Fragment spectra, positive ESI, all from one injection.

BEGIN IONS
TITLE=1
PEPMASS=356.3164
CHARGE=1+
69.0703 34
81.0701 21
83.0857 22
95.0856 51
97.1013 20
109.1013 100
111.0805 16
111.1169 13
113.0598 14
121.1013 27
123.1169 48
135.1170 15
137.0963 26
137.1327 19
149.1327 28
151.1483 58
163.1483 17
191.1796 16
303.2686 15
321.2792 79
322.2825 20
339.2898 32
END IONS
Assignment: C21H42NO3+; most likely C21H38O3 as [M+NH4]+. No structure assigned. Estimated probability 0.97. RT 356 s.
Assigned peaks: 69.0703 C5H9+ | 81.0701 C6H9+ | 83.0857 C6H11+ | 95.0856 C7H11+ | 97.1013 C7H13+ | 109.1013 C8H13+ | 111.0805 C7H11O+ | 111.1169 C8H15+ | 113.0598 C6H9O2+ | 121.1013 C9H13+ | 123.1169 C9H15+ | 135.1170 C10H15+ | 137.0963 C9H13O+ | 137.1327 C10H17+ | 149.1327 C11H17+ | 151.1483 C11H19+ | 163.1483 C12H19+ (C9H23NO3 lost) | 191.1796 C14H23+ (C7H19NO3 lost) | 303.2686 C21H35O+ (2 H2O + NH3 lost) | 321.2792 C21H37O2+ (H2O + NH3 lost) | 339.2898 C21H39O3+ (NH3 lost)

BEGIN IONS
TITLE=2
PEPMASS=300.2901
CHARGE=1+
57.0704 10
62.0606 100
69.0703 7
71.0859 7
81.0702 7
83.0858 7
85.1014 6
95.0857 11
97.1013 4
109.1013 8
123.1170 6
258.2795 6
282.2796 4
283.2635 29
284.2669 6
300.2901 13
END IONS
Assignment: Palmitoylethanolamide, C18H37NO2, [M+H]+, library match (level 2). SMILES O=C(CCCCCCCCCCCCCCC)NCCO Shorthand NAE 16:0. Chain isomers are possible. RT 359 s.
Assigned peaks: 57.0704 C4H9+ | 62.0606 C2H8NO+ | 69.0703 C5H9+ | 71.0859 C5H11+ | 81.0702 C6H9+ | 83.0858 C6H11+ | 85.1014 C6H13+ | 95.0857 C7H11+ | 97.1013 C7H13+ | 109.1013 C8H13+ (C10H25NO2 lost) | 123.1170 C9H15+ (C9H23NO2 lost) | 282.2796 C18H36NO+ (H2O lost) | 283.2635 C18H35O2+ (NH3 lost) | 300.2901 precursor

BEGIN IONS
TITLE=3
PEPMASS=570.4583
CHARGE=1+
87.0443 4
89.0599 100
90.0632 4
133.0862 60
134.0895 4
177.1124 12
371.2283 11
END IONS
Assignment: C29H64NO9+; most likely C29H60O9 as [M+NH4]+. No structure assigned. Estimated probability 0.96. RT 365 s.
Possible structures for C29H60O9 [M+NH4]+ (probability): 0.26 CCCCCCCCCCCC(C)OCCOCCOCCOCCOCCOCCOCCOCCO | 0.14 CCCCCCCCCCCCCOCCOCCOCCOCCOCCOCCOCCOCCO | 0.04 CCCCCCCCCCC(CC)OCCOCCOCCOCCOCCOCCOCCOCCO (in silico) | 0.03 CCCCCCC(CCCCCC)OCCOCCOCCOCCOCCOCCOCCOCCO (in silico) | 0.53 something else
Assigned peaks: 87.0443 C4H7O2+ | 89.0599 C4H9O2+ | 133.0862 C6H13O3+ | 177.1124 C8H17O4+ | 371.2283 C16H35O9+ (C13H29N lost)

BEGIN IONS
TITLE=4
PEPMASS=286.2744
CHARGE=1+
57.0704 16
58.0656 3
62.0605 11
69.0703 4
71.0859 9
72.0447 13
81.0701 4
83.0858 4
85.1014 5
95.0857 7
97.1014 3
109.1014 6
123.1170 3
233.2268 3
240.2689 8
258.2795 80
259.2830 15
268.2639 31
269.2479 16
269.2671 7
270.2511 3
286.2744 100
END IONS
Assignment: C17H36NO2+; most likely C17H35NO2 as [M+H]+. No structure assigned. Estimated probability 0.89. RT 354 s.
Assigned peaks: 57.0704 C4H9+ | 62.0605 C2H8NO+ | 69.0703 C5H9+ | 71.0859 C5H11+ | 72.0447 C3H6NO+ | 81.0701 C6H9+ | 83.0858 C6H11+ | 85.1014 C6H13+ | 95.0857 C7H11+ (C10H25NO2 lost) | 97.1014 C7H13+ (C10H23NO2 lost) | 109.1014 C8H13+ (C9H23NO2 lost) | 123.1170 C9H15+ (C8H21NO2 lost) | 240.2689 C16H34N+ (CH2O2 lost) | 258.2795 C16H36NO+ (CO lost) | 268.2639 C17H34NO+ (H2O lost) | 269.2479 C17H33O2+ (NH3 lost) | 286.2744 precursor

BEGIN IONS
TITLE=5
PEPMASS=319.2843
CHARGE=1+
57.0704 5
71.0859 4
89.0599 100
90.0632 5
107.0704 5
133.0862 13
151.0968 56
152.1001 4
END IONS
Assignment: Neutral formula C18H38O4 ([M+H]+); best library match Triethylene Glycol Monododecyl Ether, SMILES CCCCCCCCCCCCOCCOCCOCCO. Chain isomers are possible. RT 350 s.
Assigned peaks: 57.0704 C4H9+ | 71.0859 C5H11+ | 107.0704 C4H11O3+ | 151.0968 C6H15O4+ (C12H24 lost)

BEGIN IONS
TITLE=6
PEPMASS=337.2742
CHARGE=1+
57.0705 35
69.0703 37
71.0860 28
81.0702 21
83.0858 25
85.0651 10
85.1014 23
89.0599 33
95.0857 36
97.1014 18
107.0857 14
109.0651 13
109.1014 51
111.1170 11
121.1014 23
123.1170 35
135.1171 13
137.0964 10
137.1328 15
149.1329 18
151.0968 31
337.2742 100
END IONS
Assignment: C21H37O3+; most likely C21H36O3 as [M+H]+. No structure assigned. Estimated probability 0.77. RT 344 s.
Assigned peaks: 57.0705 C4H9+ | 69.0703 C5H9+ | 71.0860 C5H11+ | 81.0702 C6H9+ | 83.0858 C6H11+ | 85.0651 C5H9O+ | 85.1014 C6H13+ | 95.0857 C7H11+ | 97.1014 C7H13+ | 107.0857 C8H11+ | 109.0651 C7H9O+ | 109.1014 C8H13+ | 111.1170 C8H15+ | 121.1014 C9H13+ | 123.1170 C9H15+ | 135.1171 C10H15+ | 137.0964 C9H13O+ | 137.1328 C10H17+ | 149.1329 C11H17+ (C10H20O3 lost) | 337.2742 precursor

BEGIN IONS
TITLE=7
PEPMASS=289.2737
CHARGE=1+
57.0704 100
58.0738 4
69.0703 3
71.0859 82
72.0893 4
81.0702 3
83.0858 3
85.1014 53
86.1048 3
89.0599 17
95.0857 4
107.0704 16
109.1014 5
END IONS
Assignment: C17H37O3+; most likely C17H36O3 as [M+H]+. No structure assigned. Estimated probability 0.97. RT 355 s.
Possible structures for C17H36O3 [M+H]+ (probability): 0.24 2-(2-tridecoxyethoxy)ethanol, CCCCCCCCCCCCCOCCOCCO | 0.03 2-[2-(11-methyldodecoxy)ethoxy]ethanol, CC(C)CCCCCCCCCCOCCOCCO | 0.73 something else
Assigned peaks: 57.0704 C4H9+ | 71.0859 C5H11+ | 85.1014 C6H13+ | 95.0857 C7H11+ (C10H26O3 lost) | 107.0704 C4H11O3+ (C13H26 lost) | 109.1014 C8H13+ (C9H24O3 lost)

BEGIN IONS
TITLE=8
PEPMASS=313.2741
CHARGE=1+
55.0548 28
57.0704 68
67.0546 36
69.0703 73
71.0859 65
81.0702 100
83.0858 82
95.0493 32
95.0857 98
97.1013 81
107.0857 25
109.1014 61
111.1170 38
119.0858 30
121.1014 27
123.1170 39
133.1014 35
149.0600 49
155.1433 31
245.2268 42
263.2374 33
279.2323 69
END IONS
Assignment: Ion formula C19H37O3+; adduct and structure open. Likely class: Fatty Acyls. Estimated probability 1.00. RT 344 s.
Assigned peaks: 55.0548 C4H7+ | 57.0704 C4H9+ | 67.0546 C5H7+ | 69.0703 C5H9+ | 71.0859 C5H11+ | 81.0702 C6H9+ | 83.0858 C6H11+ | 95.0493 C6H7O+ | 95.0857 C7H11+ | 97.1013 C7H13+ | 107.0857 C8H11+ | 109.1014 C8H13+ | 111.1170 C8H15+ | 119.0858 C9H11+ (C10H26O3 lost) | 121.1014 C9H13+ (C10H24O3 lost) | 123.1170 C9H15+ (C10H22O3 lost) | 133.1014 C10H13+ (C9H24O3 lost) | 155.1433 C10H19O+ (C9H18O2 lost) | 245.2268 C18H29+ (CH8O3 lost) | 263.2374 C18H31O+ (CH6O2 lost) | 279.2323 C18H31O2+ (CH6O lost)

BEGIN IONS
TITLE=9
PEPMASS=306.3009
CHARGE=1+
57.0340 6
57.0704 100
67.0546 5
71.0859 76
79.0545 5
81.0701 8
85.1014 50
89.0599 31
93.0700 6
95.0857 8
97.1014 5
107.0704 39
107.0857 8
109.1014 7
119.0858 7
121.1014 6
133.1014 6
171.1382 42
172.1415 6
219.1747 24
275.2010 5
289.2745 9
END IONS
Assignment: C17H40NO3+; most likely C17H36O3 as [M+NH4]+. No structure assigned. Estimated probability 0.93. RT 358 s.
Possible structures for C17H36O3 [M+NH4]+ (probability): 0.16 2-(2-tridecoxyethoxy)ethanol, CCCCCCCCCCCCCOCCOCCO | 0.84 something else
Assigned peaks: 57.0340 C3H5O+ | 57.0704 C4H9+ | 67.0546 C5H7+ | 71.0859 C5H11+ | 79.0545 C6H7+ | 81.0701 C6H9+ | 85.1014 C6H13+ | 93.0700 C7H9+ | 95.0857 C7H11+ | 97.1014 C7H13+ | 107.0704 C4H11O3+ (C13H29N lost) | 107.0857 C8H11+ (C9H29NO3 lost) | 109.1014 C8H13+ (C9H27NO3 lost) | 121.1014 C9H13+ (C8H27NO3 lost) | 289.2745 C17H37O3+ (NH3 lost)

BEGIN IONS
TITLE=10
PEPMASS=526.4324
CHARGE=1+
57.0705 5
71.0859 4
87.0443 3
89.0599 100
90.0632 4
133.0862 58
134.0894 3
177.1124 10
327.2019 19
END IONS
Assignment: C27H60NO8+; most likely C27H56O8 as [M+NH4]+. No structure assigned. Estimated probability 0.98. RT 362 s.
Possible structures for C27H56O8 [M+NH4]+ (probability): 0.19 CCCCCCCCCCCCCOCCOCCOCCOCCOCCOCCOCCO | 0.10 CCCCCCCCCCCC(C)OCCOCCOCCOCCOCCOCCOCCO (in silico) | 0.71 something else
Assigned peaks: 57.0705 C4H9+ | 327.2019 C14H31O8+ (C13H29N lost)

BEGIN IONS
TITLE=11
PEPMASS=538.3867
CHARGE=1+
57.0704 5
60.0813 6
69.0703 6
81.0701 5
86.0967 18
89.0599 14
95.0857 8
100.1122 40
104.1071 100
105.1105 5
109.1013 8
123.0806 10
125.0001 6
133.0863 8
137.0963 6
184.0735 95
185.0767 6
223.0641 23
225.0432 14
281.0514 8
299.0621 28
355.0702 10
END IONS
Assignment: Fragments are those of a lysophosphatidylcholine. Mass fits LPC 19:0, C27H56NO7P, as [M+H]+. RT 355 s.
Assigned peaks: 57.0704 C4H9+ | 60.0813 C3H10N+ | 69.0703 C5H9+ | 81.0701 C6H9+ | 86.0967 C5H12N+ | 95.0857 C7H11+ | 100.1122 C6H14N+ | 104.1071 C5H14NO+ | 109.1013 C8H13+ | 123.0806 C8H11O+ | 125.0001 C2H6O4P+ | 137.0963 C9H13O+ | 184.0735 C5H15NO4P+

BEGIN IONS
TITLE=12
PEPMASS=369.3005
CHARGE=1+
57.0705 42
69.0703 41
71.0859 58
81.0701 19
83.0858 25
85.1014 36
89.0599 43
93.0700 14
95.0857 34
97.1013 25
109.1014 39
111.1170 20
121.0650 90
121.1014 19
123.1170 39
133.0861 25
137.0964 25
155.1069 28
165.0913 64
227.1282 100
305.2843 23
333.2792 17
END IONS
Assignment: C22H41O4+; most likely C22H40O4 as [M+H]+. No structure assigned. Estimated probability 0.91. RT 348 s.
Assigned peaks: 57.0705 C4H9+ | 69.0703 C5H9+ | 71.0859 C5H11+ | 81.0701 C6H9+ | 83.0858 C6H11+ | 85.1014 C6H13+ | 93.0700 C7H9+ | 95.0857 C7H11+ | 97.1013 C7H13+ | 109.1014 C8H13+ | 111.1170 C8H15+ | 121.0650 C8H9O+ | 121.1014 C9H13+ | 123.1170 C9H15+ | 137.0964 C9H13O+ | 155.1069 C9H15O2+ | 165.0913 C10H13O2+ | 227.1282 C12H19O4+ (C10H22 lost) | 305.2843 C21H37O+ (CH2O2 + H2O lost) | 333.2792 C22H37O2+ (2 H2O lost)

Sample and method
Species: Mus musculus
Mass spectrometer: Q Exactive
Method: C18 positive mode DDA Q Exactive
Material: feces
Study: Maternal Infant Mouse Antibiotics
Repository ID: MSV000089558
